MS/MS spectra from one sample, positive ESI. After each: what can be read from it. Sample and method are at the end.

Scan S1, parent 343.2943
240.233(100) C15H30NO+ loss of C4H9NO2
241.235(18)
242.242(3)
283.185(3)
343.294(22) precursor
ID: Composition C19H39N2O3+; not identified further. Class: Carboxylic acids and derivatives. (p = 1.00). tR 4.7 min.

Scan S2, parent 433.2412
97.101(12) C7H13+
125.093(13)
135.079(13) C9H11O+
155.107(10) C9H15O2+
171.103(17) C9H15O3+
189.111(27) C9H17O4+
190.119(21)
227.129(100) C12H19O4+
228.129(11)
239.134(11)
245.139(81) C12H21O5+ loss of C9H16O4
246.143(25)
266.116(9)
397.220(15) C21H33O7+ loss of 2 H2O
398.224(14)
415.234(64) C21H35O8+ loss of H2O
416.239(11)
431.242(12)
ID: Ion formula probably C21H37O9+. tR 4.3 min.

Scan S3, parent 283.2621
93.072(36) C7H9+ loss of C11H26O2
97.104(43)
101.058(30) C5H9O2+ loss of C13H26
111.082(42) C7H11O+ loss of C11H24O
115.076(72) C6H11O2+ loss of C12H24
125.095(43) C8H13O+ loss of C10H22O
127.155(29)
139.113(37) C9H15O+ loss of C9H20O
143.107(50) C8H15O2+ loss of C10H20
153.126(37) C10H17O+ loss of C8H18O
181.156(40)
195.175(38) C13H23O+ loss of C5H12O
213.190(37)
247.241(81) C18H31+ loss of 2 H2O
248.246(44)
265.220(33)
265.253(100) C18H33O+ loss of H2O
283.263(51) precursor
ID: Composition C18H35O2+; not identified further. (p = 1.00). tR 7.8 min.

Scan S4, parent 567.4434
89.060(33) C4H9O2+
133.087(49) C6H13O3+
141.165(11) C10H21+
175.094(11)
177.110(57) C8H17O4+
178.115(16)
197.229(10) C14H29+
221.138(18) C10H21O5+
239.149(10) C10H23O6+
241.255(14) C16H33O+
265.164(15) C12H25O6+
283.176(21) C12H27O7+
285.281(23) C18H37O2+
286.281(11)
309.186(9)
329.308(24) C20H41O3+
371.230(32) C16H35O9+ loss of C14H28
567.447(100) precursor
ID: Likely formula C30H62O9 ([M+H]+, ion C30H63O9+). (p = 0.92). tR 7.3 min.
Possible structures for C30H62O9 [M+H]+ (probability): CCCCCCCCCCCCCCOCCOCCOCCOCCOCCOCCOCCOCCO: 0.49 | none of these: 0.51

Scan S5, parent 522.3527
104.106(3)
107.065(2)
124.998(7)
167.060(2)
167.106(2)
184.074(100)
184.148(3)
185.078(3)
186.078(2)
201.148(2)
237.177(3)
321.933(2)
339.292(7)
357.224(3)
367.189(5) C16H32O7P+ loss of C10H21N
497.504(2)
508.501(3)
522.357(43) precursor
ID: LPC 18:1, C26H52NO7P, [M+H]+; lysophosphatidylcholine by its class-specific fragments. Double-bond position and branching are not determined. tR 5.9 min.

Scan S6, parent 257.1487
93.072(12)
101.072(33) C4H9N2O+ loss of C8H12O3
101.086(14)
111.081(100) C7H11O+ loss of C5H10N2O3
112.088(11)
125.098(17) C8H13O+ loss of C4H8N2O3
129.017(10) C5H5O4+ loss of C7H16N2
129.065(60) C5H9N2O2+ loss of C7H12O2
129.089(14) C7H13O2+ loss of C5H8N2O2
147.077(14) C5H11N2O3+ loss of C7H10O
153.084(14)
163.010(9)
181.117(11) C6H17N2O4+ loss of C6H4
191.059(12)
236.118(11)
239.138(16) C12H19N2O3+ loss of H2O
240.124(13) C12H18NO4+ loss of NH3
257.149(53) precursor
ID: Ion formula probably C12H21N2O4+. (p = 0.58). tR 2.9 min.

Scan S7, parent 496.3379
79.023(7)
104.109(36)
105.112(8)
124.999(8) C2H6O4P+
157.082(8)
171.102(8) C9H15O3+
184.073(73) C5H15NO4P+
185.073(8)
213.110(7) C11H17O4+
219.171(8)
235.008(7)
249.148(7) C15H21O3+
258.114(13)
366.952(7)
416.248(7)
468.305(8) C22H47NO7P+ loss of C2H4
481.253(7)
496.339(100) precursor
ID: Composition C24H51NO7P+; not identified further. Class: Glycerophospholipids. (p = 0.98). tR 5.9 min.

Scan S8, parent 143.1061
84.963(8)
85.066(5) C5H9O+ loss of C3H6O
97.063(10) C6H9O+ loss of C2H6O
97.100(9) C7H13+ loss of CH2O2
107.086(23) C8H11+ loss of 2 H2O
108.089(5)
124.973(6)
125.096(61) C8H13O+ loss of H2O
125.127(6)
125.979(4)
126.102(9)
131.977(7)
133.982(9)
143.107(100) precursor
ID: Likely formula C8H14O2 ([M+H]+, ion C8H15O2+). (p = 0.94). tR 1.4 min.
Possible structures for C8H14O2 [M+H]+ (probability): CCCC1CCCC(=O)O1: 0.38 | gamma-Octanolactone, CCCCC1CCC(=O)O1: 0.09 | 6,7-dimethyloxepan-2-one, CC1CCCC(=O)OC1C: 0.05 | none of these: 0.48

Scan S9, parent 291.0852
123.044(44) C7H7O2+ loss of C8H8O4
139.007(6)
139.039(100) C7H7O3+ loss of C8H8O3
140.045(7)
147.043(16) C9H7O2+ loss of C6H8O4
151.038(14) C8H7O3+ loss of C7H8O3
161.059(10) C10H9O2+ loss of C5H6O4
165.054(33) C9H9O3+ loss of C6H6O3
177.058(5)
179.069(7) C10H11O3+ loss of C5H4O3
202.135(6)
207.065(11) C11H11O4+ loss of C4H4O2
208.059(5)
217.076(6)
227.096(6)
254.139(5)
273.072(10)
291.086(75) precursor
ID: Tentative: epicatechin (C15H14O6, [M+H]+), Oc1cc(O)c2c(c1)OC(c1ccc(O)c(O)c1)C(O)C2, or a close isomer. Could also be 3`,4,4`,5,7-Pentahydroxyflavan (Oc1cc(O)c2c(c1)OC(c1ccc(O)c(O)c1)CC2O). Belongs to Flavonoids. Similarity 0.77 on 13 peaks. tR 2.1 min.

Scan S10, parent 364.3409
89.060(14)
90.979(12)
98.111(7)
107.071(13) C4H11O3+
115.109(8)
125.147(9)
133.087(17)
151.063(11)
151.097(87) C6H15O4+
152.106(8)
153.102(7)
197.229(14) C14H29+ loss of C6H17NO4
241.921(7)
285.274(9)
325.178(7)
347.315(100) C20H43O4+ loss of NH3
348.318(12)
349.325(14)
ID: Likely formula C20H42O4 ([M+NH4]+, ion C20H46NO4+). Class: Organooxygen compounds. (p = 0.91). tR 7.4 min.
Possible structures for C20H42O4 [M+NH4]+ (probability): 2-[2-(2-tetradecoxyethoxy)ethoxy]ethanol, CCCCCCCCCCCCCCOCCOCCOCCO: 0.47 | none of these: 0.53

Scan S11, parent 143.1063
83.086(30) C6H11+ loss of C2H4O2
88.952(26)
97.101(33) C7H13+ loss of CH2O2
125.096(78) C8H13O+ loss of H2O
126.055(31)
133.982(37)
143.109(100) precursor
ID: Likely formula C8H14O2 ([M+H]+, ion C8H15O2+). (p = 0.92). tR 3.4 min.
Possible structures for C8H14O2 [M+H]+ (probability): gamma-Octanolactone, CCCCC1CCC(=O)O1: 0.11 | CCCC1CCCC(=O)O1: 0.08 | none of these: 0.81

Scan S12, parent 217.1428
93.071(3) C7H9+ loss of C4H12O4
97.100(8) C7H13+ loss of C4H8O4
107.082(3)
125.097(11) C8H13O+ loss of C3H8O3
129.130(3)
135.081(15) C9H11O+ loss of C2H10O3
135.135(3)
143.109(3) C8H15O2+ loss of C3H6O2
153.090(8) C9H13O2+ loss of C2H8O2
154.095(5)
158.100(3)
171.100(7) C9H15O3+ loss of C2H6O
171.137(6) C10H19O2+ loss of CH2O2
172.107(3)
189.112(8) C9H17O4+ loss of C2H4
197.005(3)
199.134(5) C11H19O3+ loss of H2O
217.144(100) precursor
ID: Likely formula C11H20O4 ([M+H]+, ion C11H21O4+). (p = 0.81). tR 4.3 min.
Possible structures for C11H20O4 [M+H]+ (probability): azelaic acid monoethyl ester, CCOC(=O)CCCCCCCC(=O)O: 0.44 | none of these: 0.56

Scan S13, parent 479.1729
133.050(17) C5H9O4+
167.071(31) C9H11O3+
168.073(15)
178.063(35)
185.080(100) C9H13O4+
186.083(16)
194.057(33)
197.081(61) C10H13O4+
209.080(86) C11H13O4+
220.073(14)
221.083(21) C12H13O4+
227.090(96) C11H15O5+
251.088(27)
263.097(29)
281.102(48) C14H17O6+ loss of C6H14O7
299.109(21)
311.112(26) C15H19O7+ loss of C5H12O6
317.118(17)
ID: Tentative: Kelampayoside A (C20H30O13, [M+H]+), COc1cc(OC2OC(COC3OCC(O)(CO)C3O)C(O)C(O)C2O)cc(OC)c1OC, or a close isomer. tR 2.3 min.

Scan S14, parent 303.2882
78.943(5)
85.100(17) C6H13+
89.040(6)
89.061(16)
89.091(5)
97.100(7) C7H13+
99.120(6)
101.060(7) C5H9O2+
107.071(100) C4H11O3+ loss of C14H28
107.114(6)
108.056(4)
108.075(6)
111.119(7) C8H15+ loss of C10H24O3
141.164(5) C10H21+ loss of C8H18O3
163.904(5)
197.224(9)
261.913(4)
303.287(18) precursor
ID: Likely formula C18H38O3 ([M+H]+, ion C18H39O3+). (p = 0.93). tR 7.4 min.
Possible structures for C18H38O3 [M+H]+ (probability): 2-(2-tetradecoxyethoxy)ethanol, CCCCCCCCCCCCCCOCCOCCO: 0.52 | none of these: 0.48

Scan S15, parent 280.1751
97.102(4)
113.029(4)
113.060(100) C6H9O2+ loss of C6H17NO4
114.064(11)
125.098(5) C8H13O+ loss of C4H13NO5
157.085(4)
158.060(5)
165.094(3)
177.090(4) C11H13O2+ loss of CH13NO4
182.126(4)
189.115(3)
209.077(4)
227.128(4) C12H19O4+ loss of 2 H2O + NH3
245.139(3)
263.149(32) C12H23O6+ loss of NH3
263.918(3)
265.165(4)
280.178(5) precursor
ID: Likely formula C12H22O6 ([M+NH4]+, ion C12H26NO6+). (p = 0.94). tR 3.0 min.
Possible structures for C12H22O6 [M+NH4]+ (probability): C=C(C)C(=O)OCCOCCOCCOCCO: 0.15 | CC=CC(=O)OCCOCCOCCOCCO: 0.08 | O=C(OCCOCCOCCOCCO)C1CC1 (in silico): 0.05 | CC(=O)CCCC(=O)OCCOCCOCCO (in silico): 0.03 | none of these: 0.69

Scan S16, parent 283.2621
83.087(19) C6H11+
97.102(19) C7H13+ loss of C11H22O2
107.086(18) C8H11+ loss of C10H24O2
129.092(40) C7H13O2+ loss of C11H22
139.109(20)
143.108(18) C8H15O2+ loss of C10H20
151.150(26)
155.149(18)
163.149(22)
167.186(19)
177.168(22)
209.192(23) C14H25O+ loss of C4H10O
223.204(19) C15H27O+ loss of C3H8O
247.242(41) C18H31+ loss of 2 H2O
263.086(19)
265.251(100) C18H33O+ loss of H2O
266.257(24)
283.264(47) precursor
ID: Composition C18H35O2+; not identified further. (p = 0.99). tR 6.4 min.

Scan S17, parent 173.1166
93.071(11) C7H9+ loss of C2H8O3
95.088(39)
109.102(14) C8H13+ loss of CH2O2 + H2O
125.995(4)
133.105(15)
137.091(17)
138.104(17)
155.107(100) C9H15O2+ loss of H2O
156.108(22)
173.119(12) precursor
ID: Likely formula C9H16O3 ([M+H]+, ion C9H17O3+). (p = 0.98). tR 3.8 min.
Possible structures for C9H16O3 [M+H]+ (probability): Hexacyclonate, O=C(O)CC1(CO)CCCCC1: 0.25 | 6-(2-hydroxybutyl)oxan-2-one, CCC(O)CC1CCCC(=O)O1: 0.09 | FA 9:1+1O, O=CCCCCCCCC(=O)O: 0.08 | 8-oxo-nonanoic acid, CC(=O)CCCCCCC(=O)O: 0.07 | none of these: 0.51

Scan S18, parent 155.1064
81.070(5) C6H9+ loss of C3H6O2
85.028(6) C4H5O2+ loss of C5H10
85.042(5)
86.031(6)
93.068(6) C7H9+ loss of C2H6O2
95.086(36) C7H11+ loss of C2H4O2
95.110(6)
96.092(5)
99.082(8) C6H11O+ loss of C3H4O
100.068(6)
101.059(7) C5H9O2+ loss of C4H6
108.093(6)
109.100(20) C8H13+ loss of CH2O2
110.105(6)
119.085(15) C9H11+ loss of 2 H2O
119.844(6)
137.097(17) C9H13O+ loss of H2O
155.107(100) precursor
ID: Composition C9H15O2+; not identified further. Class: Lactones. (p = 1.00). tR 3.6 min.

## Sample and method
Organism: Homo sapiens
Acquired on: maXis
This injection: method: reverse phase C18, positive ESI, Maxis Impact II; time: Week 6; clinical group: healthy; material: skin swab, armpit
Project: Lululemon clothes study
MassIVE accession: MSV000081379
